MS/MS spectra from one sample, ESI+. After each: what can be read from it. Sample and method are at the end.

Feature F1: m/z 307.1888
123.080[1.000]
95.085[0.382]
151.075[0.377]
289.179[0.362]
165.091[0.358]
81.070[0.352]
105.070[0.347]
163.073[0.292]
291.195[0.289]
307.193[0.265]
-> Composition C18H27O4+; not identified further. Elutes at 5.0 min.
Peak assignments: 81.070 = C6H9+ | 95.085 = C7H11+ | 105.070 = C8H9+ | 151.075 = C9H11O2+ | 165.091 = C10H13O2+ | 289.179 = C18H25O3+ loss of H2O | 307.193 = precursor

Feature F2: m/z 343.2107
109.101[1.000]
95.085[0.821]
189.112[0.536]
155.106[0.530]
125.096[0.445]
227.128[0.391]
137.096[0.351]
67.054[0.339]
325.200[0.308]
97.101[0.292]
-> Composition C18H31O6+; not identified further. Elutes at 4.9 min.
Peak assignments: 67.054 = C5H7+ | 95.085 = C7H11+ | 97.101 = C7H13+ | 109.101 = C8H13+ | 137.096 = C9H13O+ | 155.106 = C9H15O2+ | 189.112 = C9H17O4+ | 227.128 = C12H19O4+ | 325.200 = C18H29O5+ loss of H2O

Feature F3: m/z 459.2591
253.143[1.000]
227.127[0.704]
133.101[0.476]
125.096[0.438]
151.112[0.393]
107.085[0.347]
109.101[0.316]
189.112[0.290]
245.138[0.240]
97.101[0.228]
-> Composition C23H39O9+; not identified further. Elutes at 4.3 min.
Peak assignments: 97.101 = C7H13+ | 107.085 = C8H11+ | 109.101 = C8H13+ | 133.101 = C10H13+ | 151.112 = C10H15O+ | 189.112 = C9H17O4+ | 227.127 = C12H19O4+ | 245.138 = C12H21O5+ | 253.143 = C14H21O4+

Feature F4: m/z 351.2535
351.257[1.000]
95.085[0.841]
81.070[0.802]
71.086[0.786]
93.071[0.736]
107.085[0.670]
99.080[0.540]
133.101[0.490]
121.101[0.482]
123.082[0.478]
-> Level 3: related to the [M+H]+ ion of 14-hydroxy-14-(hydroxymethyl)-5,9-dimethyltetracyclo[11.2.1.0,.0,]hexadecane-5-carboxylic acid, CC1(C(=O)O)CCCC2(C)C3CCC4CC3(CCC12)CC4(O)CO, with +CH2 (+14.0157 Da). Ion C21H35O4+, neutral C21H34O4. Suggests one more CH2 (methylated form or homolog). Treat the relationship as a lead only. Elutes at 4.5 min.
Peak assignments: 71.086 = C5H11+ | 81.070 = C6H9+ | 93.071 = C7H9+ | 95.085 = C7H11+ | 107.085 = C8H11+ | 121.101 = C9H13+ | 133.101 = C10H13+ | 351.257 = precursor

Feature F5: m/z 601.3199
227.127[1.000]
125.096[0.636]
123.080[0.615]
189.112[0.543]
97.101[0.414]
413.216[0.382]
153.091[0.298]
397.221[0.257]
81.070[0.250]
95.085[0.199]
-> C30H49O12+; most likely C30H48O12 as [M+H]+. No structure assigned. Elutes at 4.7 min.
Peak assignments: 81.070 = C6H9+ | 95.085 = C7H11+ | 97.101 = C7H13+ | 153.091 = C9H13O2+ | 189.112 = C9H17O4+ | 227.127 = C12H19O4+ | 397.221 = C21H33O7+ | 413.216 = C21H33O8+

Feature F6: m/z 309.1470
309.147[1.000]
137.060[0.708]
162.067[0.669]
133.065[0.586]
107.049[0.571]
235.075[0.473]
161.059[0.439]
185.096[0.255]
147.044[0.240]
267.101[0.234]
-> Composition C20H21O3+; not identified further. Elutes at 4.4 min.
Peak assignments: 107.049 = C7H7O+ | 133.065 = C9H9O+ | 137.060 = C8H9O2+ | 147.044 = C9H7O2+ | 161.059 = C10H9O2+ | 162.067 = C10H10O2+• | 185.096 = C13H13O+ | 235.075 = C16H11O2+ loss of C4H10O | 267.101 = C17H15O3+ loss of C3H6 | 309.147 = precursor

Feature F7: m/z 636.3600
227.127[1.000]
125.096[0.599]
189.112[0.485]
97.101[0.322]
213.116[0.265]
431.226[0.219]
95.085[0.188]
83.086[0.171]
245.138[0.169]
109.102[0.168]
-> Composition C30H54NO13+; not identified further. Elutes at 4.4 min.
Peak assignments: 83.086 = C6H11+ | 95.085 = C7H11+ | 97.101 = C7H13+ | 189.112 = C9H17O4+ | 213.116 = C14H15NO+• | 227.127 = C12H19O4+ | 245.138 = C12H21O5+ | 431.226 = C21H35O9+

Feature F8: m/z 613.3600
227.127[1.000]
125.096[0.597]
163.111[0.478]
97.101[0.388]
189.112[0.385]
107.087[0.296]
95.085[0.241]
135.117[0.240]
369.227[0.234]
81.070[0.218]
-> C32H53O11+; most likely C32H52O11 as [M+H]+. No structure assigned. Elutes at 5.0 min.
Peak assignments: 81.070 = C6H9+ | 95.085 = C7H11+ | 97.101 = C7H13+ | 135.117 = C10H15+ | 163.111 = C11H15O+ | 189.112 = C9H17O4+ | 227.127 = C12H19O4+ | 369.227 = C20H33O6+

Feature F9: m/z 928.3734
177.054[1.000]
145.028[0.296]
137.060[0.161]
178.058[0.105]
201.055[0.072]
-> C50H58NO16+; most likely C50H54O16 as [M+NH4]+. No structure assigned. Elutes at 4.6 min.
Peak assignments: 137.060 = C8H9O2+ | 145.028 = C9H5O2+ | 177.054 = C10H9O3+ | 201.055 = C12H9O3+

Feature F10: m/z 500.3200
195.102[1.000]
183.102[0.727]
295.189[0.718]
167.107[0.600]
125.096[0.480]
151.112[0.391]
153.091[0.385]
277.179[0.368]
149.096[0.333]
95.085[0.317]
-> C26H46NO8+; most likely C26H42O8 as [M+NH4]+. No structure assigned. Elutes at 4.7 min.
Peak assignments: 95.085 = C7H11+ | 149.096 = C10H13O+ | 151.112 = C10H15O+ | 153.091 = C9H13O2+ | 167.107 = C10H15O2+ | 183.102 = C10H15O3+ | 195.102 = C11H15O3+ | 277.179 = C17H25O3+ | 295.189 = C17H27O4+

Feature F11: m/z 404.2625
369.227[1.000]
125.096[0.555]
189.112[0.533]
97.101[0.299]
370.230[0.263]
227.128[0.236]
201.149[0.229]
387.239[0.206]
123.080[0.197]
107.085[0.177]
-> C20H38NO7+; most likely C20H34O7 as [M+NH4]+. No structure assigned. Elutes at 4.8 min.
Peak assignments: 97.101 = C7H13+ | 107.085 = C8H11+ | 189.112 = C9H17O4+ | 201.149 = C11H21O3+ | 227.128 = C12H19O4+ | 369.227 = C20H33O6+ loss of H2O + NH3 | 387.239 = C20H35O7+ loss of NH3

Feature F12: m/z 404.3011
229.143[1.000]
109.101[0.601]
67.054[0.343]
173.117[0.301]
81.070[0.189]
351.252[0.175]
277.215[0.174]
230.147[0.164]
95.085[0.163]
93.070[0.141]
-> C21H42NO6+; most likely C21H38O6 as [M+NH4]+. No structure assigned. Elutes at 4.5 min.
Peak assignments: 67.054 = C5H7+ | 81.070 = C6H9+ | 93.070 = C7H9+ | 95.085 = C7H11+ | 109.101 = C8H13+ | 173.117 = C9H17O3+ | 229.143 = C12H21O4+ | 277.215 = C18H29O2+ | 351.252 = C21H35O4+ loss of 2 H2O + NH3

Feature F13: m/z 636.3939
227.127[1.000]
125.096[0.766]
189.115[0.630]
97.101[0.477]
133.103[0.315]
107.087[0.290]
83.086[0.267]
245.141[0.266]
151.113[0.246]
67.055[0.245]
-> Composition C31H58NO12+; not identified further. Elutes at 4.6 min.
Peak assignments: 67.055 = C5H7+ | 83.086 = C6H11+ | 97.101 = C7H13+ | 107.087 = C8H11+ | 189.115 = C12H15NO+• | 227.127 = C12H19O4+ | 245.141 = C15H19NO2+•

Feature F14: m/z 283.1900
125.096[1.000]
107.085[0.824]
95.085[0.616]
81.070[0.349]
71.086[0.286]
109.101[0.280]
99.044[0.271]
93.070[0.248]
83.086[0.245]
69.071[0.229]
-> Composition C16H27O4+; not identified further. Elutes at 4.4 min.
Peak assignments: 69.071 = C5H9+ | 71.086 = C5H11+ | 81.070 = C6H9+ | 83.086 = C6H11+ | 93.070 = C7H9+ | 95.085 = C7H11+ | 99.044 = C5H7O2+ | 107.085 = C8H11+ | 109.101 = C8H13+

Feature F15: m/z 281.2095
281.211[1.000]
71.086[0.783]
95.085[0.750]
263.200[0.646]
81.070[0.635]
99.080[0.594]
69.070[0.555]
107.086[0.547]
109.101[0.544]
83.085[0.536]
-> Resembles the [M+H-H2O]+ spectrum of FA 18:3;O2 (m/z 293.2111); the precursor differs by -C. Ion formula C17H29O3+. The formula is firmer than the structure. Elutes at 4.8 min.
Peak assignments: 69.070 = C5H9+ | 71.086 = C5H11+ | 81.070 = C6H9+ | 83.085 = C6H11+ | 95.085 = C7H11+ | 99.080 = C6H11O+ | 107.086 = C8H11+ | 109.101 = C8H13+ | 263.200 = C17H27O2+ loss of H2O | 281.211 = precursor

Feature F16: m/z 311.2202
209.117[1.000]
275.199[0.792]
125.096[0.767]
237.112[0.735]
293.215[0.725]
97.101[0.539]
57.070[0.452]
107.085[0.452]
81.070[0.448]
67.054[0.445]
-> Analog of FA 18:2;O; mass difference +13.9793, +O -H2. Ion C18H31O4+, neutral C18H30O4. The link is tentative. Elutes at 4.5 min.
Peak assignments: 57.070 = C4H9+ | 67.054 = C5H7+ | 81.070 = C6H9+ | 97.101 = C7H13+ | 107.085 = C8H11+ | 275.199 = C18H27O2+ loss of 2 H2O

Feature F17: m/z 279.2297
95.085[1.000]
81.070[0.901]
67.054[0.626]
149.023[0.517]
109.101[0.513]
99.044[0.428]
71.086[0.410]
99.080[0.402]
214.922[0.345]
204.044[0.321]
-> No annotation. Elutes at 4.7 min.

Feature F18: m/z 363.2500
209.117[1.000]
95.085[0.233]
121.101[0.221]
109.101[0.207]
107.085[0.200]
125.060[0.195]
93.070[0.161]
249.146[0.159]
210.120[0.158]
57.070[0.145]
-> Composition C22H35O4+; not identified further. Elutes at 5.0 min.
Peak assignments: 57.070 = C4H9+ | 93.070 = C7H9+ | 95.085 = C7H11+ | 107.085 = C8H11+ | 109.101 = C8H13+ | 121.101 = C9H13+ | 125.060 = C7H9O2+ | 209.117 = C12H17O3+

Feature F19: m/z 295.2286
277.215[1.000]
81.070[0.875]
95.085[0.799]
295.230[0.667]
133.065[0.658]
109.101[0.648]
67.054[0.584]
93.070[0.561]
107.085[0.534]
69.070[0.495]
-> C18H30O3, [M+H]+: FA 18:3;O or an isomer (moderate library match). Elutes at 4.7 min.
Peak assignments: 67.054 = C5H7+ | 69.070 = C5H9+ | 81.070 = C6H9+ | 93.070 = C7H9+ | 95.085 = C7H11+ | 107.085 = C8H11+ | 109.101 = C8H13+ | 277.215 = C18H29O2+ loss of H2O

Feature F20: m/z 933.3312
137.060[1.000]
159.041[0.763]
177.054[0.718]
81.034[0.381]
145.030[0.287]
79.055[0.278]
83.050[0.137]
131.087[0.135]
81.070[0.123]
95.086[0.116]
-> C50H54NaO16+; most likely C50H54O16 as [M+Na]+. No structure assigned. Another ion of the same compound would help confirm this. Elutes at 4.6 min.
Peak assignments: 79.055 = C6H7+ | 81.034 = C5H5O+ | 81.070 = C6H9+ | 83.050 = C5H7O+ | 95.086 = C7H11+ | 131.087 = C10H11+ | 137.060 = C8H9O2+ | 159.041 = C8H8NaO2+ | 177.054 = C10H9O3+

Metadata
Source: Homo sapiens
Acquired on: Q Exactive
Preparation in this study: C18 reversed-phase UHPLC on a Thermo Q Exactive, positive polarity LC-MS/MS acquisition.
Material: feces
Method: C18 RP-UHPLC, positive mode, Q Exactive
Project: ONR HumanStudy
